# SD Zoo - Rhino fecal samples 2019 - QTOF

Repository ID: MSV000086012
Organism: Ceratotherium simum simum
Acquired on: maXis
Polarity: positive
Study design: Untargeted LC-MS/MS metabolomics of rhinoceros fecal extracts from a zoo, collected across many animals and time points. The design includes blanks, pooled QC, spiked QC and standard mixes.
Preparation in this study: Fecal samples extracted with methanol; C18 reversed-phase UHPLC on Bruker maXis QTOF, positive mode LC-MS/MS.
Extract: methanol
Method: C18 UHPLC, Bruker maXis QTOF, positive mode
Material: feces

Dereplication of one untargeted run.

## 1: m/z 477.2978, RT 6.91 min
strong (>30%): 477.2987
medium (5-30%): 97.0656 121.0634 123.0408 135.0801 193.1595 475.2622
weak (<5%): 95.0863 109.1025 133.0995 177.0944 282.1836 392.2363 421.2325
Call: Composition C29H42NaO4+; not identified further. Another ion of the same compound would help confirm this. Confidence 0.92.
Peak formulas, by exact mass: m/z 95.0863 C7H11+; m/z 97.0656 C6H9O+; m/z 109.1025 C8H13+; m/z 121.0634 C6H10NaO+; m/z 135.0801 C9H11O+; m/z 193.1595 C13H21O+; m/z 282.1836 C16H26O4+•; m/z 477.2987 C29H42NaO4+ (precursor)

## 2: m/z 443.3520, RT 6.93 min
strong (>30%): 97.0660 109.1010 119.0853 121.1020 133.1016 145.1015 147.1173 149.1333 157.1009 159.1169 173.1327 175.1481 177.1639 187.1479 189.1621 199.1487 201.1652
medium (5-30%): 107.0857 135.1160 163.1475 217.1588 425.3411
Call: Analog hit: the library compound | C=C(C)C1CCC2(C(=O)O)CCC3(C)C(CCC4C5(C)CCC(=O)C(C)(C)C5C(O)CC43C)C12 | [M+H]+ | delta -27.9949 | -CO. Formula C29H46O3, [M+H]+. The link is tentative.
Peak formulas, by exact mass: m/z 107.0857 C8H11+; m/z 109.1010 C8H13+; m/z 119.0853 C9H11+; m/z 121.1020 C9H13+; m/z 133.1016 C10H13+; m/z 145.1015 C11H13+; m/z 147.1173 C11H15+; m/z 149.1333 C11H17+; m/z 157.1009 C12H13+; m/z 159.1169 C12H15+; m/z 173.1327 C13H17+; m/z 175.1481 C13H19+; m/z 177.1639 C13H21+; m/z 187.1479 C14H19+; m/z 199.1487 C15H19+; m/z 201.1652 C15H21+; m/z 217.1588 C15H21O+; m/z 425.3411 C29H45O2+

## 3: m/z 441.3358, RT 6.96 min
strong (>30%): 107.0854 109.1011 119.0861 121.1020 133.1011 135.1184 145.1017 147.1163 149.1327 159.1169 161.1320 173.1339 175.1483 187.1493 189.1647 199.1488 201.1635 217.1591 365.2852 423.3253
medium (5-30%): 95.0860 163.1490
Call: Level 3: related to the [M+H-H2O]+ ion of Asiatic Acid, CC1CCC2(C(=O)O)CCC3(C)C(=CCC4C5(C)CC(O)C(O)C(C)(CO)C5CCC43C)C2C1C, with -CH2O (-30.0106 Da). That gives C29H45O3+. The formula is firmer than the structure.
Peak formulas, by exact mass: m/z 95.0860 C7H11+; m/z 107.0854 C8H11+; m/z 109.1011 C8H13+; m/z 119.0861 C9H11+; m/z 121.1020 C9H13+; m/z 133.1011 C10H13+; m/z 145.1017 C11H13+; m/z 149.1327 C11H17+; m/z 159.1169 C12H15+; m/z 163.1490 C12H19+; m/z 173.1339 C13H17+; m/z 175.1483 C13H19+; m/z 187.1493 C14H19+; m/z 189.1647 C14H21+; m/z 199.1488 C15H19+; m/z 217.1591 C15H21O+

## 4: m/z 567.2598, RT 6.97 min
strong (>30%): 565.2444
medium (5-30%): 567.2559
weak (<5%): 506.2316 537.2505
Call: Formula only (level 4): ion C32H39O9+; adduct uncertain.

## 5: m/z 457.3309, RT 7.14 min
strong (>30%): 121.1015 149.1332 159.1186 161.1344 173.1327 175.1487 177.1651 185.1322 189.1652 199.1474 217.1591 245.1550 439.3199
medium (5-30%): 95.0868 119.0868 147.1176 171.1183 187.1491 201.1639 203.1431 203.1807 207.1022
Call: C29H45O4+; most likely C29H44O4 as [M+H]+. No structure assigned. Confidence 0.80.
Peak formulas, by exact mass: m/z 95.0868 C7H11+; m/z 119.0868 C9H11+; m/z 121.1015 C9H13+; m/z 147.1176 C11H15+; m/z 149.1332 C11H17+; m/z 171.1183 C13H15+; m/z 173.1327 C13H17+; m/z 175.1487 C13H19+; m/z 177.1651 C13H21+; m/z 185.1322 C14H17+; m/z 187.1491 C14H19+; m/z 189.1652 C14H21+; m/z 201.1639 C15H21+; m/z 203.1431 C14H19O+; m/z 203.1807 C15H23+; m/z 207.1022 C12H15O3+; m/z 217.1591 C15H21O+; m/z 245.1550 C16H21O2+

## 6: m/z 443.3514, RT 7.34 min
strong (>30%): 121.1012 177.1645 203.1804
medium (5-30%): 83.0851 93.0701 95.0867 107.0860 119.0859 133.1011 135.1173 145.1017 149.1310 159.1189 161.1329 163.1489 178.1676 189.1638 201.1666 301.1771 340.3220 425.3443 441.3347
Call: C29H47O3+; most likely C29H46O3 as [M+H]+. No structure assigned. Class: Prenol lipids. Confidence 0.82.
Peak formulas, by exact mass: m/z 83.0851 C6H11+; m/z 93.0701 C7H9+; m/z 95.0867 C7H11+; m/z 107.0860 C8H11+; m/z 119.0859 C9H11+; m/z 121.1012 C9H13+; m/z 133.1011 C10H13+; m/z 135.1173 C10H15+; m/z 145.1017 C11H13+; m/z 161.1329 C12H17+; m/z 163.1489 C12H19+; m/z 177.1645 C13H21+; m/z 189.1638 C14H21+; m/z 203.1804 C15H23+; m/z 425.3443 C29H45O2+

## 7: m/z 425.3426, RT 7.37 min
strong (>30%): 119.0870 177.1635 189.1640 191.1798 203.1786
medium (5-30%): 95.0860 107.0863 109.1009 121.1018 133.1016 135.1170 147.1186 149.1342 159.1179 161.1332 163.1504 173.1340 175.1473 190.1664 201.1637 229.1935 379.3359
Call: Composition C29H45O2+; not identified further. Class: Prenol lipids. Confidence 1.00.
Peak formulas, by exact mass: m/z 95.0860 C7H11+; m/z 107.0863 C8H11+; m/z 109.1009 C8H13+; m/z 119.0870 C9H11+; m/z 121.1018 C9H13+; m/z 133.1016 C10H13+; m/z 135.1170 C10H15+; m/z 159.1179 C12H15+; m/z 161.1332 C12H17+; m/z 173.1340 C13H17+; m/z 177.1635 C13H21+; m/z 189.1640 C14H21+; m/z 191.1798 C14H23+; m/z 201.1637 C15H21+; m/z 379.3359 C28H43+

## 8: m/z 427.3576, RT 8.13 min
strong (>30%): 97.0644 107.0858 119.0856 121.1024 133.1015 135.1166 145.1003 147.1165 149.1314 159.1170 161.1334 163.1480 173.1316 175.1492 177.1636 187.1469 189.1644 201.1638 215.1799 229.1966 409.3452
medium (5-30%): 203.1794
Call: Composition C29H47O2+; not identified further. Confidence 1.00.
Peak formulas, by exact mass: m/z 97.0644 C6H9O+; m/z 107.0858 C8H11+; m/z 119.0856 C9H11+; m/z 121.1024 C9H13+; m/z 133.1015 C10H13+; m/z 135.1166 C10H15+; m/z 147.1165 C11H15+; m/z 159.1170 C12H15+; m/z 161.1334 C12H17+; m/z 163.1480 C12H19+; m/z 175.1492 C13H19+; m/z 177.1636 C13H21+; m/z 189.1644 C14H21+; m/z 201.1638 C15H21+; m/z 203.1794 C15H23+; m/z 215.1799 C16H23+; m/z 229.1966 C17H25+
